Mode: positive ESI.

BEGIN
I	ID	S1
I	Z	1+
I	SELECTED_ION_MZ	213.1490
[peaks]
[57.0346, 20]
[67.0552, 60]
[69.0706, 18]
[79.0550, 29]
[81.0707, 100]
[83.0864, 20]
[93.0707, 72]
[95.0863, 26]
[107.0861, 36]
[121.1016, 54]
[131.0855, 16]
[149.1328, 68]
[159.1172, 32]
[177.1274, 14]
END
Ion formula C12H21O3+; adduct and structure open. Eluted at 261 s.
Peaks:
  m/z 57.0346 C3H5O+
  m/z 67.0552 C5H7+
  m/z 69.0706 C5H9+
  m/z 79.0550 C6H7+
  m/z 81.0707 C6H9+
  m/z 83.0864 C6H11+
  m/z 93.0707 C7H9+
  m/z 95.0863 C7H11+
  m/z 107.0861 C8H11+
  m/z 121.1016 C9H13+
  m/z 131.0855 C10H11+
  m/z 149.1328 C11H17+
  m/z 159.1172 C12H15+
  m/z 177.1274 C12H17O+

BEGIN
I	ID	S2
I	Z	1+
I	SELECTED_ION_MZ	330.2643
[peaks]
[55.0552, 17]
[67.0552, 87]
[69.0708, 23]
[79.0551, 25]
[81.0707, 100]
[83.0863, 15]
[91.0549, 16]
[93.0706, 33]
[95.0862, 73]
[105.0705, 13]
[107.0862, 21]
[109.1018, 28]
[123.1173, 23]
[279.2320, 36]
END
Ion formula C18H36NO4+; adduct and structure open. Eluted at 274 s.
Peaks:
  m/z 55.0552 C4H7+
  m/z 67.0552 C5H7+
  m/z 69.0708 C5H9+
  m/z 79.0551 C6H7+
  m/z 81.0707 C6H9+
  m/z 83.0863 C6H11+
  m/z 91.0549 C7H7+
  m/z 93.0706 C7H9+
  m/z 95.0862 C7H11+
  m/z 105.0705 C8H9+
  m/z 107.0862 C8H11+
  m/z 109.1018 C8H13+
  m/z 123.1173 C9H15+

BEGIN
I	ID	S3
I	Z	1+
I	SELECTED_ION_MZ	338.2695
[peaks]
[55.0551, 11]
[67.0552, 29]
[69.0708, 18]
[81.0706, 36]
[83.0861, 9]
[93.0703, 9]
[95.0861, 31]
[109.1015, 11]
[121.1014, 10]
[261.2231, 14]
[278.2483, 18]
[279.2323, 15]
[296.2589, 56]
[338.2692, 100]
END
Ion formula C20H36NO3+; adduct and structure open. Eluted at 299 s.
Peaks:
  m/z 55.0551 C4H7+
  m/z 67.0552 C5H7+
  m/z 69.0708 C5H9+
  m/z 81.0706 C6H9+
  m/z 83.0861 C6H11+
  m/z 93.0703 C7H9+
  m/z 95.0861 C7H11+
  m/z 109.1015 C8H13+
  m/z 121.1014 C9H13+
  m/z 261.2231 C18H29O+
  m/z 278.2483 C18H32NO+
  m/z 279.2323 C18H31O2+
  m/z 296.2589 C18H34NO2+
  m/z 338.2692 C20H36NO3+ (precursor)

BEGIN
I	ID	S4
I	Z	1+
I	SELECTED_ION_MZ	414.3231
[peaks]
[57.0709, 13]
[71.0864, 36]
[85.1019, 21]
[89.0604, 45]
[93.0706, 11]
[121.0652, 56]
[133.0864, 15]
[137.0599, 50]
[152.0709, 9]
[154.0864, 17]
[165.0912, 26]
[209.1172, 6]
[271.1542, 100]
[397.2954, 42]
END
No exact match. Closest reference: MG 18:3 ([M+NH4]+ 370.2952), shifted by +44.0262 (+C2H4O). Formula C23H40O5, [M+NH4]+. The formula is firmer than the structure. Eluted at 308 s.
Peaks:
  m/z 57.0709 C4H9+
  m/z 71.0864 C5H11+
  m/z 85.1019 C6H13+
  m/z 93.0706 C7H9+
  m/z 121.0652 C8H9O+
  m/z 165.0912 C10H13O2+
  m/z 209.1172 C12H17O3+
  m/z 271.1542 C14H23O5+

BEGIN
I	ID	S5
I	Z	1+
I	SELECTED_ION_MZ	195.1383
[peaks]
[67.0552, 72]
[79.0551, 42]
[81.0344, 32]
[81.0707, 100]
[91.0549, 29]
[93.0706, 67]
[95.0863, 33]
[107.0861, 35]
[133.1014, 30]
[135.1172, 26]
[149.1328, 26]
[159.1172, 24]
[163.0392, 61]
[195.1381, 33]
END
Ion formula C12H19O2+; adduct and structure open. Eluted at 258 s.
Peaks:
  m/z 67.0552 C5H7+
  m/z 79.0551 C6H7+
  m/z 81.0344 C5H5O+
  m/z 81.0707 C6H9+
  m/z 91.0549 C7H7+
  m/z 93.0706 C7H9+
  m/z 95.0863 C7H11+
  m/z 107.0861 C8H11+
  m/z 133.1014 C10H13+
  m/z 135.1172 C10H15+
  m/z 149.1328 C11H17+
  m/z 159.1172 C12H15+
  m/z 195.1381 C12H19O2+ (precursor)

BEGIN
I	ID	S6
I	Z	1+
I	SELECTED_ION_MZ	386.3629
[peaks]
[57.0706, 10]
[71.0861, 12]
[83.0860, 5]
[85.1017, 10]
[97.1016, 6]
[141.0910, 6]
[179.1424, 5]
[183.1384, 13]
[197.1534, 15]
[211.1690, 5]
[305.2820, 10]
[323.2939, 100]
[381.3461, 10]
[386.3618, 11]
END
Ion formula C23H48NO3+; adduct and structure open. Eluted at 307 s.
Peaks:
  m/z 57.0706 C4H9+
  m/z 71.0861 C5H11+
  m/z 83.0860 C6H11+
  m/z 85.1017 C6H13+
  m/z 97.1016 C7H13+
  m/z 141.0910 C8H13O2+
  m/z 183.1384 C11H19O2+
  m/z 197.1534 C12H21O2+
  m/z 211.1690 C13H23O2+
  m/z 323.2939 C21H39O2+
  m/z 386.3618 C23H48NO3+ (precursor)

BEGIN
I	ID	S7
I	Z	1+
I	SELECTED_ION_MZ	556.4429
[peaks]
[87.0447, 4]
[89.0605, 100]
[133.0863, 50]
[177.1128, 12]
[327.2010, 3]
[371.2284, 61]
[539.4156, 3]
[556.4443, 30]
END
Ion C28H62NO9+, likely [M+NH4]+ of C28H58O9; structure open. Class: Organooxygen compounds. Eluted at 315 s.
Ranked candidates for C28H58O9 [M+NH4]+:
  Octaethylene glycol monododecyl ether, CCCCCCCCCCCCOCCOCCOCCOCCOCCOCCOCCOCCO (54%)
  not listed (46%)
Peaks:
  m/z 87.0447 C4H7O2+
  m/z 89.0605 C4H9O2+
  m/z 133.0863 C6H13O3+
  m/z 177.1128 C8H17O4+
  m/z 371.2284 C16H35O9+
  m/z 556.4443 C28H62NO9+ (precursor)

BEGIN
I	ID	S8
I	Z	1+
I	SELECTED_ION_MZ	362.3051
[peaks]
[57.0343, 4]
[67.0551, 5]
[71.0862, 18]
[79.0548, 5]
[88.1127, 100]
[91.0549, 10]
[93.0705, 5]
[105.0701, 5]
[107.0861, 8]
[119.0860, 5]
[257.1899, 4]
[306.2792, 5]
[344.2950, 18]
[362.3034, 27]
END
Ion formula C23H40NO2+; adduct and structure open. Eluted at 295 s.
Peaks:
  m/z 57.0343 C3H5O+
  m/z 67.0551 C5H7+
  m/z 71.0862 C5H11+
  m/z 79.0548 C6H7+
  m/z 88.1127 C5H14N+
  m/z 91.0549 C7H7+
  m/z 93.0705 C7H9+
  m/z 105.0701 C8H9+
  m/z 107.0861 C8H11+
  m/z 119.0860 C9H11+
  m/z 306.2792 C20H36NO+
  m/z 344.2950 C23H38NO+
  m/z 362.3034 C23H40NO2+ (precursor)

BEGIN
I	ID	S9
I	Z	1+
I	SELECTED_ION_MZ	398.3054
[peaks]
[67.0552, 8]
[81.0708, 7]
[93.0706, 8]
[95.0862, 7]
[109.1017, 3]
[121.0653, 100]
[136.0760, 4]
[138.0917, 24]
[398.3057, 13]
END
Ion C26H40NO2+, likely [M+H]+ of C26H39NO2; structure open. Class: Phenols. Eluted at 319 s.
Peaks:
  m/z 67.0552 C5H7+
  m/z 81.0708 C6H9+
  m/z 93.0706 C7H9+
  m/z 95.0862 C7H11+
  m/z 121.0653 C8H9O+
  m/z 138.0917 C8H12NO+
  m/z 398.3057 C26H40NO2+ (precursor)

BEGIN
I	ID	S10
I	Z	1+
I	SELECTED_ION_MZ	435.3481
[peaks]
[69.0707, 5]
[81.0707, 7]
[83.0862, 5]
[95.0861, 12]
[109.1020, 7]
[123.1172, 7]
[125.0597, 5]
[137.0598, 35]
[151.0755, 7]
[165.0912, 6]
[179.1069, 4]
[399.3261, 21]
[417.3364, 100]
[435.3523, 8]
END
Ion formula C27H47O4+; adduct and structure open. Eluted at 316 s.
Peaks:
  m/z 69.0707 C5H9+
  m/z 81.0707 C6H9+
  m/z 83.0862 C6H11+
  m/z 95.0861 C7H11+
  m/z 109.1020 C8H13+
  m/z 123.1172 C9H15+
  m/z 125.0597 C7H9O2+
  m/z 137.0598 C8H9O2+
  m/z 151.0755 C9H11O2+
  m/z 165.0912 C10H13O2+
  m/z 179.1069 C11H15O2+
  m/z 399.3261 C27H43O2+
  m/z 417.3364 C27H45O3+
  m/z 435.3523 C27H47O4+ (precursor)

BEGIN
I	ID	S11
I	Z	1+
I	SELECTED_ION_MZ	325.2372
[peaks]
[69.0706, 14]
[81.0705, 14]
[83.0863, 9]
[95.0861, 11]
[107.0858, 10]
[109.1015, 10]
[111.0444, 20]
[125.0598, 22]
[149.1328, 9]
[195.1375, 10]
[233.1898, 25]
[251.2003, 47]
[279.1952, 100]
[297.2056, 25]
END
Ion formula probably C19H33O4+. Eluted at 297 s.
Peaks:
  m/z 69.0706 C5H9+
  m/z 81.0705 C6H9+
  m/z 83.0863 C6H11+
  m/z 95.0861 C7H11+
  m/z 107.0858 C8H11+
  m/z 109.1015 C8H13+
  m/z 111.0444 C6H7O2+
  m/z 125.0598 C7H9O2+
  m/z 149.1328 C11H17+
  m/z 195.1375 C12H19O2+
  m/z 233.1898 C16H25O+
  m/z 251.2003 C16H27O2+
  m/z 279.1952 C17H27O3+
  m/z 297.2056 C17H29O4+

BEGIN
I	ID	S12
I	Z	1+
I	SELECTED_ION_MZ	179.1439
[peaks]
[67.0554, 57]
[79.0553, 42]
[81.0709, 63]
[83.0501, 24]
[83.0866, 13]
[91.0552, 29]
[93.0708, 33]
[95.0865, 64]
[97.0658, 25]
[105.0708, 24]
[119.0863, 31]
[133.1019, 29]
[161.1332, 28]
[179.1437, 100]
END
Ion formula C12H19O+; adduct and structure open. Eluted at 278 s.
Peaks:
  m/z 67.0554 C5H7+
  m/z 79.0553 C6H7+
  m/z 81.0709 C6H9+
  m/z 83.0501 C5H7O+
  m/z 83.0866 C6H11+
  m/z 91.0552 C7H7+
  m/z 93.0708 C7H9+
  m/z 95.0865 C7H11+
  m/z 97.0658 C6H9O+
  m/z 105.0708 C8H9+
  m/z 119.0863 C9H11+
  m/z 133.1019 C10H13+
  m/z 161.1332 C12H17+
  m/z 179.1437 C12H19O+ (precursor)

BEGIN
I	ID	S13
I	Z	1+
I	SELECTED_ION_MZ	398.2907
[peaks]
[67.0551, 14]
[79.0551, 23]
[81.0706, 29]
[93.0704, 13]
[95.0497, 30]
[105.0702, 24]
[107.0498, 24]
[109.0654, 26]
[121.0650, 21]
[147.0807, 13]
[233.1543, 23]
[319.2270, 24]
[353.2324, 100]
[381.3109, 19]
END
Ion formula C22H40NO5+; adduct and structure open. Eluted at 276 s.
Peaks:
  m/z 67.0551 C5H7+
  m/z 79.0551 C6H7+
  m/z 81.0706 C6H9+
  m/z 93.0704 C7H9+
  m/z 95.0497 C6H7O+
  m/z 105.0702 C8H9+
  m/z 107.0498 C7H7O+
  m/z 109.0654 C7H9O+
  m/z 121.0650 C8H9O+
  m/z 147.0807 C10H11O+
  m/z 319.2270 C20H31O3+
  m/z 353.2324 C20H33O5+

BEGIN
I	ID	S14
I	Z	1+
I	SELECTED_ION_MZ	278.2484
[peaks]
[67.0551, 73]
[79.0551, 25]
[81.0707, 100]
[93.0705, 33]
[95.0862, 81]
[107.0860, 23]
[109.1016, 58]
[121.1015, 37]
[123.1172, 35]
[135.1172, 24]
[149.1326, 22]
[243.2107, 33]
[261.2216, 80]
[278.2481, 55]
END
Ion formula C18H32NO+; adduct and structure open. Class: Fatty Acyls. Eluted at 300 s.
Peaks:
  m/z 67.0551 C5H7+
  m/z 79.0551 C6H7+
  m/z 81.0707 C6H9+
  m/z 93.0705 C7H9+
  m/z 95.0862 C7H11+
  m/z 107.0860 C8H11+
  m/z 109.1016 C8H13+
  m/z 121.1015 C9H13+
  m/z 123.1172 C9H15+
  m/z 135.1172 C10H15+
  m/z 149.1326 C11H17+
  m/z 243.2107 C18H27+
  m/z 261.2216 C18H29O+
  m/z 278.2481 C18H32NO+ (precursor)

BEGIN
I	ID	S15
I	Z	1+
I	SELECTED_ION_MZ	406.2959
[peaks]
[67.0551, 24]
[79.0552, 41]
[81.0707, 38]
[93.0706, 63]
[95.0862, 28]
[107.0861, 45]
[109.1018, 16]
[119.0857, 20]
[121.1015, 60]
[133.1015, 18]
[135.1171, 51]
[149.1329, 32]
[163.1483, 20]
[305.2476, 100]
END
Ion formula C24H40NO4+; adduct and structure open. Eluted at 314 s.
Peaks:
  m/z 67.0551 C5H7+
  m/z 79.0552 C6H7+
  m/z 81.0707 C6H9+
  m/z 93.0706 C7H9+
  m/z 95.0862 C7H11+
  m/z 107.0861 C8H11+
  m/z 109.1018 C8H13+
  m/z 119.0857 C9H11+
  m/z 121.1015 C9H13+
  m/z 133.1015 C10H13+
  m/z 135.1171 C10H15+
  m/z 149.1329 C11H17+
  m/z 163.1483 C12H19+
  m/z 305.2476 C20H33O2+

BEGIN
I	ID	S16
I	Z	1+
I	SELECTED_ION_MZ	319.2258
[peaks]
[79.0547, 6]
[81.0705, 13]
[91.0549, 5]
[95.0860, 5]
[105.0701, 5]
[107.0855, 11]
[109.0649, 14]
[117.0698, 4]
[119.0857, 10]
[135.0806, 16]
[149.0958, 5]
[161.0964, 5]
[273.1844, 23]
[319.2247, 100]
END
Ion formula C18H32NaO3+; adduct and structure open. This ion alone may not settle the call. Eluted at 301 s.
Peaks:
  m/z 79.0547 C6H7+
  m/z 81.0705 C6H9+
  m/z 91.0549 C7H7+
  m/z 95.0860 C7H11+
  m/z 105.0701 C8H9+
  m/z 107.0855 C8H11+
  m/z 109.0649 C7H9O+
  m/z 117.0698 C9H9+
  m/z 119.0857 C9H11+
  m/z 135.0806 C9H11O+
  m/z 149.0958 C10H13O+
  m/z 161.0964 C11H13O+
  m/z 273.1844 C16H26NaO2+
  m/z 319.2247 C18H32NaO3+ (precursor)

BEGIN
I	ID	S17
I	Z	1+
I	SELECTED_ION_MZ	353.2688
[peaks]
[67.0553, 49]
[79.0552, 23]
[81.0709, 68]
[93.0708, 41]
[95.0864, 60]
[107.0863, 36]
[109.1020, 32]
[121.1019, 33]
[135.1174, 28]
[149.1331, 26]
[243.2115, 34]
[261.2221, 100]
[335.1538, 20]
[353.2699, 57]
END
Ion formula C21H37O4+; adduct and structure open. Class: Fatty Acyls. Eluted at 271 s.
Peaks:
  m/z 67.0553 C5H7+
  m/z 79.0552 C6H7+
  m/z 81.0709 C6H9+
  m/z 93.0708 C7H9+
  m/z 95.0864 C7H11+
  m/z 107.0863 C8H11+
  m/z 109.1020 C8H13+
  m/z 121.1019 C9H13+
  m/z 135.1174 C10H15+
  m/z 149.1331 C11H17+
  m/z 243.2115 C18H27+
  m/z 261.2221 C18H29O+
  m/z 353.2699 C21H37O4+ (precursor)

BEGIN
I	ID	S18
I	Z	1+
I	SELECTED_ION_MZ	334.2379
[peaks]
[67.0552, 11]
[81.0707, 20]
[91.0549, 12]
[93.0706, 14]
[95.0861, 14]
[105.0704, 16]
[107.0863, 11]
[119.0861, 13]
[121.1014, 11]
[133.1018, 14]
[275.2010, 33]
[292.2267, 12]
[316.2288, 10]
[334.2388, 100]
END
Ion formula C20H32NO3+; adduct and structure open. Eluted at 258 s.
Peaks:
  m/z 67.0552 C5H7+
  m/z 81.0707 C6H9+
  m/z 91.0549 C7H7+
  m/z 93.0706 C7H9+
  m/z 95.0861 C7H11+
  m/z 105.0704 C8H9+
  m/z 107.0863 C8H11+
  m/z 119.0861 C9H11+
  m/z 121.1014 C9H13+
  m/z 133.1018 C10H13+
  m/z 275.2010 C18H27O2+
  m/z 292.2267 C18H30NO2+
  m/z 316.2288 C20H30NO2+
  m/z 334.2388 C20H32NO3+ (precursor)

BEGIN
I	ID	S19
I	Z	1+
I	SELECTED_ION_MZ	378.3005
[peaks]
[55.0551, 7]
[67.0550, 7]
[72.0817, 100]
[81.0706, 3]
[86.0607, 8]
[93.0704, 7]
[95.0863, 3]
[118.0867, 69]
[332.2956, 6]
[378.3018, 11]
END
Ion formula C23H40NO3+; adduct and structure open. Class: Carboxylic acids and derivatives. Eluted at 324 s.
Peaks:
  m/z 55.0551 C4H7+
  m/z 67.0550 C5H7+
  m/z 72.0817 C4H10N+
  m/z 86.0607 C4H8NO+
  m/z 93.0704 C7H9+
  m/z 118.0867 C5H12NO2+
  m/z 332.2956 C22H38NO+
  m/z 378.3018 C23H40NO3+ (precursor)

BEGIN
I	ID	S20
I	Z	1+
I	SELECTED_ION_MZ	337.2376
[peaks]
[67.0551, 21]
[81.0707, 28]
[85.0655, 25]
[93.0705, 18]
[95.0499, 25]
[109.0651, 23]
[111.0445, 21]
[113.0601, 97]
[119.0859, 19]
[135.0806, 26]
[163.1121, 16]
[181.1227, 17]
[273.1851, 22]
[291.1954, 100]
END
Ion formula C20H33O4+; adduct and structure open. Eluted at 286 s.
Peaks:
  m/z 67.0551 C5H7+
  m/z 81.0707 C6H9+
  m/z 85.0655 C5H9O+
  m/z 93.0705 C7H9+
  m/z 95.0499 C6H7O+
  m/z 109.0651 C7H9O+
  m/z 111.0445 C6H7O2+
  m/z 113.0601 C6H9O2+
  m/z 119.0859 C9H11+
  m/z 135.0806 C9H11O+
  m/z 163.1121 C11H15O+
  m/z 181.1227 C11H17O2+
  m/z 273.1851 C18H25O2+
  m/z 291.1954 C18H27O3+

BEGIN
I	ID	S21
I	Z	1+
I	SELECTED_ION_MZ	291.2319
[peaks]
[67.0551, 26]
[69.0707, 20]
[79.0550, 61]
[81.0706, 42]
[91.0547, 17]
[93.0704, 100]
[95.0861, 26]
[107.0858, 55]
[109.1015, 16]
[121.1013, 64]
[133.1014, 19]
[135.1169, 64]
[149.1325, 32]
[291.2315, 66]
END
Ion formula C19H31O2+; adduct and structure open. Class: Fatty Acyls. Eluted at 301 s.
Peaks:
  m/z 67.0551 C5H7+
  m/z 69.0707 C5H9+
  m/z 79.0550 C6H7+
  m/z 81.0706 C6H9+
  m/z 91.0547 C7H7+
  m/z 93.0704 C7H9+
  m/z 95.0861 C7H11+
  m/z 107.0858 C8H11+
  m/z 109.1015 C8H13+
  m/z 121.1013 C9H13+
  m/z 133.1014 C10H13+
  m/z 135.1169 C10H15+
  m/z 149.1325 C11H17+
  m/z 291.2315 C19H31O2+ (precursor)

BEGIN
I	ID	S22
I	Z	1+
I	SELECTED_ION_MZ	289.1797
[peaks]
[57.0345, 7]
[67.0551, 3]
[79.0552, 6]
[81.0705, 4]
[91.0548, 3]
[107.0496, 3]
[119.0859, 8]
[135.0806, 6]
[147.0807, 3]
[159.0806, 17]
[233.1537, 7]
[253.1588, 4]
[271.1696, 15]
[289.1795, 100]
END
Ion formula C18H25O3+; adduct and structure open. Eluted at 266 s.
Peaks:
  m/z 57.0345 C3H5O+
  m/z 67.0551 C5H7+
  m/z 79.0552 C6H7+
  m/z 81.0705 C6H9+
  m/z 91.0548 C7H7+
  m/z 107.0496 C7H7O+
  m/z 119.0859 C9H11+
  m/z 135.0806 C9H11O+
  m/z 147.0807 C10H11O+
  m/z 159.0806 C11H11O+
  m/z 233.1537 C15H21O2+
  m/z 253.1588 C18H21O+
  m/z 271.1696 C18H23O2+
  m/z 289.1795 C18H25O3+ (precursor)

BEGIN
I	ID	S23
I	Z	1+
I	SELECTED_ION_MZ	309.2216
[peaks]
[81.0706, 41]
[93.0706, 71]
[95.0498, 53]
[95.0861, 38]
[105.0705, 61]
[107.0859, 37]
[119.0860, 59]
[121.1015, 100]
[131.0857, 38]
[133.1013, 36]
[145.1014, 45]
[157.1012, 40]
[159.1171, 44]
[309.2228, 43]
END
Ion formula C22H29O+; adduct and structure open. Eluted at 263 s.
Ranked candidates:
  CC(C=CC=C(C)C=CC1C(C)=CC(O)CC1(C)C)=CC=CC=O as [M+H-H2O]+ (19%)
  CC(C=CC=C(C)C=CC=CC1=C(C)C=CCC1(C)C)=CC=O as [M+H]+ (11%)
  2,6,11,15-tetramethyloctadeca-2,4,6,8,10,12,14,16-octaenal, CC=CC(C)=CC=CC(C)=CC=CC=C(C)C=CC=C(C)C=O as [M+H]+ (4%)
  not listed (66%)
Peaks:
  m/z 81.0706 C6H9+
  m/z 93.0706 C7H9+
  m/z 95.0498 C6H7O+
  m/z 95.0861 C7H11+
  m/z 105.0705 C8H9+
  m/z 107.0859 C8H11+
  m/z 119.0860 C9H11+
  m/z 121.1015 C9H13+
  m/z 131.0857 C10H11+
  m/z 133.1013 C10H13+
  m/z 145.1014 C11H13+
  m/z 157.1012 C12H13+
  m/z 159.1171 C12H15+
  m/z 309.2228 C22H29O+ (precursor)

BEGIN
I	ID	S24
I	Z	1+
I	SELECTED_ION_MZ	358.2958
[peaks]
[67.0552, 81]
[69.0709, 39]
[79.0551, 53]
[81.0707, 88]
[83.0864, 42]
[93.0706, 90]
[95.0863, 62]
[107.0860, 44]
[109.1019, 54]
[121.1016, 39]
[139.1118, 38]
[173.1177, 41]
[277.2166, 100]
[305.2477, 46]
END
Ion formula C20H40NO4+; adduct and structure open. Eluted at 300 s.
Peaks:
  m/z 67.0552 C5H7+
  m/z 69.0709 C5H9+
  m/z 79.0551 C6H7+
  m/z 81.0707 C6H9+
  m/z 83.0864 C6H11+
  m/z 93.0706 C7H9+
  m/z 95.0863 C7H11+
  m/z 107.0860 C8H11+
  m/z 109.1019 C8H13+
  m/z 121.1016 C9H13+
  m/z 139.1118 C9H15O+
  m/z 173.1177 C9H17O3+
  m/z 277.2166 C18H29O2+
  m/z 305.2477 C20H33O2+

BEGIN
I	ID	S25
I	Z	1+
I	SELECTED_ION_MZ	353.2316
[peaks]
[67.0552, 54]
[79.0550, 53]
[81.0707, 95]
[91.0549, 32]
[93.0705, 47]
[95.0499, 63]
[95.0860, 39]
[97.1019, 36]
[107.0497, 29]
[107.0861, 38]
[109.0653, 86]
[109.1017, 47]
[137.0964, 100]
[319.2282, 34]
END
Ion formula C20H33O5+; adduct and structure open. Eluted at 275 s.
Peaks:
  m/z 67.0552 C5H7+
  m/z 79.0550 C6H7+
  m/z 81.0707 C6H9+
  m/z 91.0549 C7H7+
  m/z 93.0705 C7H9+
  m/z 95.0499 C6H7O+
  m/z 95.0860 C7H11+
  m/z 97.1019 C7H13+
  m/z 107.0497 C7H7O+
  m/z 107.0861 C8H11+
  m/z 109.0653 C7H9O+
  m/z 109.1017 C8H13+
  m/z 137.0964 C9H13O+

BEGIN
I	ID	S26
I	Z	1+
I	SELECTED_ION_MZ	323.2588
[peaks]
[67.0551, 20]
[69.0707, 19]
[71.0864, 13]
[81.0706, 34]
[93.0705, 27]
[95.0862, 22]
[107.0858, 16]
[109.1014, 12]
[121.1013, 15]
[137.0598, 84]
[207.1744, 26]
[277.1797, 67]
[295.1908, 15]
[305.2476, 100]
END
Ion formula C20H35O3+; adduct and structure open. Eluted at 315 s.
Peaks:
  m/z 67.0551 C5H7+
  m/z 69.0707 C5H9+
  m/z 71.0864 C5H11+
  m/z 81.0706 C6H9+
  m/z 93.0705 C7H9+
  m/z 95.0862 C7H11+
  m/z 107.0858 C8H11+
  m/z 109.1014 C8H13+
  m/z 121.1013 C9H13+
  m/z 137.0598 C8H9O2+
  m/z 207.1744 C14H23O+
  m/z 305.2476 C20H33O2+

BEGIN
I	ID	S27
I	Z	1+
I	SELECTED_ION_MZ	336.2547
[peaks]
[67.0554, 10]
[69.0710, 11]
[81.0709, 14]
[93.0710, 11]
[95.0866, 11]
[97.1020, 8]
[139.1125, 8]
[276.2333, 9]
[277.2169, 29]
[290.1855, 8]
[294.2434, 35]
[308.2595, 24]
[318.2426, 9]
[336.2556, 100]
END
Ion formula C20H34NO3+; adduct and structure open. Eluted at 278 s.
Peaks:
  m/z 67.0554 C5H7+
  m/z 69.0710 C5H9+
  m/z 81.0709 C6H9+
  m/z 93.0710 C7H9+
  m/z 95.0866 C7H11+
  m/z 97.1020 C7H13+
  m/z 139.1125 C9H15O+
  m/z 276.2333 C18H30NO+
  m/z 277.2169 C18H29O2+
  m/z 294.2434 C18H32NO2+
  m/z 308.2595 C19H34NO2+
  m/z 318.2426 C20H32NO2+
  m/z 336.2556 C20H34NO3+ (precursor)

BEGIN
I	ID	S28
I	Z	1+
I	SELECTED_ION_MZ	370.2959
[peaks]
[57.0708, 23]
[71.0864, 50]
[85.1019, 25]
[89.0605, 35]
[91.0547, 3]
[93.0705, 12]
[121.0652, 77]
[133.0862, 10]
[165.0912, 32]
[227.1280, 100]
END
Ion C21H40NO4+, likely [M+NH4]+ of C21H36O4; structure open. Class: Phenol ethers. Eluted at 308 s.
Ranked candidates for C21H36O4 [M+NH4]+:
  CCCCCCC(C)(C)c1ccc(OCCOCCOCCO)cc1 (30%)
  not listed (70%)
Peaks:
  m/z 57.0708 C4H9+
  m/z 71.0864 C5H11+
  m/z 85.1019 C6H13+
  m/z 93.0705 C7H9+
  m/z 121.0652 C8H9O+
  m/z 165.0912 C10H13O2+
  m/z 227.1280 C12H19O4+

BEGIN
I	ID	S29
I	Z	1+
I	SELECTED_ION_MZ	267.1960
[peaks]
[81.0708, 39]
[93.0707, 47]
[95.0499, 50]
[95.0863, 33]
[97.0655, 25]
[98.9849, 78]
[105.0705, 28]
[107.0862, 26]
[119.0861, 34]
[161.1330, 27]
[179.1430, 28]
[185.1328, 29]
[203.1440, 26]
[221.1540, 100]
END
Ion formula C16H27O3+; adduct and structure open. Eluted at 268 s.
Peaks:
  m/z 81.0708 C6H9+
  m/z 93.0707 C7H9+
  m/z 95.0499 C6H7O+
  m/z 95.0863 C7H11+
  m/z 97.0655 C6H9O+
  m/z 105.0705 C8H9+
  m/z 107.0862 C8H11+
  m/z 119.0861 C9H11+
  m/z 161.1330 C12H17+
  m/z 179.1430 C12H19O+
  m/z 185.1328 C14H17+
  m/z 203.1440 C14H19O+
  m/z 221.1540 C14H21O2+

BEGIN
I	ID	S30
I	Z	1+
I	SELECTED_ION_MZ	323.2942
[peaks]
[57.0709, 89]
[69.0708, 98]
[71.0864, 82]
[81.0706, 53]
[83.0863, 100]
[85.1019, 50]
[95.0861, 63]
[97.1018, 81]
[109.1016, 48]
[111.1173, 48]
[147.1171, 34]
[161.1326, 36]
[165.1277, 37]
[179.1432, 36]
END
Ion formula C21H39O2+; adduct and structure open. Class: Fatty Acyls. Eluted at 307 s.
Peaks:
  m/z 57.0709 C4H9+
  m/z 69.0708 C5H9+
  m/z 71.0864 C5H11+
  m/z 81.0706 C6H9+
  m/z 83.0863 C6H11+
  m/z 85.1019 C6H13+
  m/z 95.0861 C7H11+
  m/z 97.1018 C7H13+
  m/z 109.1016 C8H13+
  m/z 111.1173 C8H15+
  m/z 147.1171 C11H15+
  m/z 161.1326 C12H17+
  m/z 165.1277 C11H17O+
  m/z 179.1432 C12H19O+

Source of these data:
Source: Berberis julianae
Mass spectrometer: Q Exactive
Study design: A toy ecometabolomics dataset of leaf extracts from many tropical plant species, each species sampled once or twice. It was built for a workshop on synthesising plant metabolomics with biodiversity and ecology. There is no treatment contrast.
Material: leaves
Method: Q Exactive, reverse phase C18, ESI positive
Extract: ethyl acetate (100%)
Study: sdiv ecometabolomics toydataset
Keywords: ecometabolomics
